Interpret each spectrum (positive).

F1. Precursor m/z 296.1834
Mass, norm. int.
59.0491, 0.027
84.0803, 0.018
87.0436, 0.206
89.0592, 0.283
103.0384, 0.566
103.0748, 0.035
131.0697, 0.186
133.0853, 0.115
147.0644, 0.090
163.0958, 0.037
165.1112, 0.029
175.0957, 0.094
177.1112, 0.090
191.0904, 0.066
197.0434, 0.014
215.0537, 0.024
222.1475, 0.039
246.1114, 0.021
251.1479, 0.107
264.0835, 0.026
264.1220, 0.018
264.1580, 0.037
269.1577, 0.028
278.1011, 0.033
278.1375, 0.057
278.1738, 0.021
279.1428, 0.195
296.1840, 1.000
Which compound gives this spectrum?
The ion is C16H26NO4+. Elutes at 206 s.
Assigned peaks: 296.1840: C16H26NO4+ precursor; 264.1580: C15H22NO3+ (CH4O lost); 222.1475: C13H20NO2+ (C3H6O2 lost); 175.0957: C8H15O4+; 165.1112: C7H17O4+; 163.0958: C7H15O4+; 147.0644: C6H11O4+; 131.0697: C6H11O3+; 103.0748: C5H11O2+; 103.0384: C4H7O3+; 87.0436: C4H7O2+; 59.0491: C3H7O+

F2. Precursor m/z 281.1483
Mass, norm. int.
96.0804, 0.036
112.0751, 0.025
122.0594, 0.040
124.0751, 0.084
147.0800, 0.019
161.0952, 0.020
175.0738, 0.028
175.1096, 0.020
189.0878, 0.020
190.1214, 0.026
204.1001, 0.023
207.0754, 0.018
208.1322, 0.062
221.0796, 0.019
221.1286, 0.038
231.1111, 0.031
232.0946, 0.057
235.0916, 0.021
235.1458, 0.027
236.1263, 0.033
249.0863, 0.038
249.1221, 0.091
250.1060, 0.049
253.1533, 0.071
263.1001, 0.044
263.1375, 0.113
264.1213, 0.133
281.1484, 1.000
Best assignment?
The ion is C14H21N2O4+. Elutes at 205 s.
Assigned peaks: 281.1484: C14H21N2O4+ precursor; 264.1213: C14H18NO4+ (NH3 lost); 263.1375: C14H19N2O3+ (H2O lost); 253.1533: C13H21N2O3+ (CO lost); 250.1060: C13H16NO4+ (CH5N lost); 249.1221: C13H17N2O3+ (CH4O lost); 236.1263: C13H18NO3+ (CH3NO lost); 231.1111: C13H15N2O2+ (CH6O2 lost); 221.0796: C12H13O4+ (C2H8N2 lost); 208.1322: C12H18NO2+ (C2H3NO2 lost); 207.0754: C10H11N2O3+ (C4H10O lost); 204.1001: C12H14NO2+ (C2H7NO2 lost); 190.1214: C12H16NO+ (C2H5NO3 lost); 175.0738: C11H11O2+; 161.0952: C11H13O+; 147.0800: C10H11O+; 124.0751: C7H10NO+; 122.0594: C7H8NO+; 112.0751: C6H10NO+; 96.0804: C6H10N+

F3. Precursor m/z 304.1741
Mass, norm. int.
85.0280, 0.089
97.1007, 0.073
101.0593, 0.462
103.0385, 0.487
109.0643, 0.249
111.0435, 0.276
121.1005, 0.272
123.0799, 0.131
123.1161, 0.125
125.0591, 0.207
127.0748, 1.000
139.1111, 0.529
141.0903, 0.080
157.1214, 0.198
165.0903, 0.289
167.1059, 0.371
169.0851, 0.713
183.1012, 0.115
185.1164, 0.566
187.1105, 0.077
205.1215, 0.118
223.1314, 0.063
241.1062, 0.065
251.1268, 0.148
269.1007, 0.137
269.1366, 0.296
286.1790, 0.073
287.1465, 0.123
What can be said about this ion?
The ion is C14H26NO6+. Elutes at 207 s.
Assigned peaks: 287.1465: C14H23O6+ (NH3 lost); 269.1366: C14H21O5+ (H2O + NH3 lost); 251.1268: C14H19O4+ (2 H2O + NH3 lost); 241.1062: C12H17O5+ (C2H9NO lost); 223.1314: C13H19O3+ (CH7NO3 lost); 205.1215: C13H17O2+ (CH9NO4 lost); 187.1105: C13H15O+; 185.1164: C10H17O3+; 183.1012: C10H15O3+; 169.0851: C9H13O3+; 167.1059: C10H15O2+; 165.0903: C10H13O2+; 157.1214: C9H17O2+; 141.0903: C8H13O2+; 139.1111: C9H15O+; 127.0748: C7H11O2+; 125.0591: C7H9O2+; 123.1161: C9H15+; 123.0799: C8H11O+; 121.1005: C9H13+; 111.0435: C6H7O2+; 109.0643: C7H9O+; 103.0385: C4H7O3+; 101.0593: C5H9O2+; 97.1007: C7H13+; 85.0280: C4H5O2+

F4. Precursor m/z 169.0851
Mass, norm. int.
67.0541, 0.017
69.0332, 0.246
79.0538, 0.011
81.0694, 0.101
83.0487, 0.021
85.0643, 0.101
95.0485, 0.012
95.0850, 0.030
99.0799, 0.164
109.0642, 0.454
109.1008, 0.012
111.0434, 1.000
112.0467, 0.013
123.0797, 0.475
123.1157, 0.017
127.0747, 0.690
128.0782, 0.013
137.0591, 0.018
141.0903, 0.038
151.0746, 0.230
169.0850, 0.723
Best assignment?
The ion is C9H13O3+. Possibly an in-source product of F3. Elutes at 208 s.
Assigned peaks: 169.0850: C9H13O3+ precursor; 151.0746: C9H11O2+ (H2O lost); 127.0747: C7H11O2+ (C2H2O lost); 123.0797: C8H11O+ (CH2O2 lost); 111.0434: C6H7O2+ (C3H6O lost); 109.0642: C7H9O+ (C2H4O2 lost); 99.0799: C6H11O+ (C3H2O2 lost); 85.0643: C5H9O+ (C4H4O2 lost); 81.0694: C6H9+ (C3H4O3 lost); 69.0332: C4H5O+

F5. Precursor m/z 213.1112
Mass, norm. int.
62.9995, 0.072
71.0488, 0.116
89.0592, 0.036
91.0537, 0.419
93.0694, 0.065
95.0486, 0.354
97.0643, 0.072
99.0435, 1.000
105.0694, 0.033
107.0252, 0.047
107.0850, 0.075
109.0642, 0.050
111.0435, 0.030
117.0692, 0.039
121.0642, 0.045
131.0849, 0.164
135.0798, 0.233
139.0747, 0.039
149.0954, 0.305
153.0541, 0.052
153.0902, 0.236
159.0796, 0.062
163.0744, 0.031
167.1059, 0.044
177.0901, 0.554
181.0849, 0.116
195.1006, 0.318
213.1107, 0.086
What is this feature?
The ion is C11H17O4+. Elutes at 208 s.
Assigned peaks: 213.1107: C11H17O4+ precursor; 195.1006: C11H15O3+ (H2O lost); 181.0849: C10H13O3+ (CH4O lost); 177.0901: C11H13O2+ (2 H2O lost); 167.1059: C10H15O2+ (CH2O2 lost); 159.0796: C11H11O+ (3 H2O lost); 153.0902: C9H13O2+ (C2H4O2 lost); 153.0541: C8H9O3+ (C3H8O lost); 149.0954: C10H13O+ (CH2O2 + H2O lost); 135.0798: C9H11O+ (C2H6O3 lost); 131.0849: C10H11+ (CH6O4 lost); 121.0642: C8H9O+ (C3H8O3 lost); 109.0642: C7H9O+; 107.0850: C8H11+; 99.0435: C5H7O2+; 97.0643: C6H9O+; 95.0486: C6H7O+; 93.0694: C7H9+; 91.0537: C7H7+; 71.0488: C4H7O+

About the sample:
Listed for the study as a whole: environmental samples, Synechococcus
MS platform: Q Exactive Plus
Preparation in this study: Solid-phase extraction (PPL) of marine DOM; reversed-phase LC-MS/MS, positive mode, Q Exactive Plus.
This injection: method: positive mode MS2, Q Exactive Plus; material: marine dissolved organic matter mixed with algal extract
Study: DOM Inter-Laboratory-LCMS-2021-Lab030
Repository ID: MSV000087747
